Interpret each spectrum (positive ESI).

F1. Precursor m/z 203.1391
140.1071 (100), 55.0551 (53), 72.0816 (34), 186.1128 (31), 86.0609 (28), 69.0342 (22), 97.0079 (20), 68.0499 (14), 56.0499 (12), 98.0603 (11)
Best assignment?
Composition C9H19N2O3+; not identified further. Observed at 136 s.
Fragment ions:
55.0551 C4H7+
56.0499 C3H6N+
68.0499 C4H6N+
69.0342 C4H5O+
72.0816 C4H10N+
86.0609 C4H8NO+
98.0603 C5H8NO+
140.1071 C8H14NO+ (loss of CH5NO2)
186.1128 C9H16NO3+ (loss of NH3)

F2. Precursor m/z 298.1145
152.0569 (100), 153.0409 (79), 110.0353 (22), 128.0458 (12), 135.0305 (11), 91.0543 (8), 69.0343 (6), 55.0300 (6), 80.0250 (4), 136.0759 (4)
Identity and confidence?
Composition C11H16N5O5+; not identified further. Observed at 136 s.
Fragment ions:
55.0300 C2H3N2+
69.0343 C4H5O+
80.0250 C3H2N3+
91.0543 C7H7+
110.0353 C4H4N3O+
128.0458 C4H6N3O2+
135.0305 C5H3N4O+
136.0759 C8H10NO+
152.0569 C5H6N5O+
153.0409 C5H5N4O2+

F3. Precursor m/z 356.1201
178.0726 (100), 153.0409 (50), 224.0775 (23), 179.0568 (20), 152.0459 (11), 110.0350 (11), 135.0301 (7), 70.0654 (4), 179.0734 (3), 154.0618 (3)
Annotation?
C13H18N5O7+; most likely C13H17N5O7 as [M+H]+. No structure assigned. Observed at 138 s.
Fragment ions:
70.0654 C4H8N+
110.0350 C4H4N3O+
152.0459 C6H6N3O2+
153.0409 C5H5N4O2+
178.0726 C7H8N5O+
179.0568 C7H7N4O2+

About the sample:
MS platform: Thermo-Fisher Q-Orbitrap MS/MS
Preparation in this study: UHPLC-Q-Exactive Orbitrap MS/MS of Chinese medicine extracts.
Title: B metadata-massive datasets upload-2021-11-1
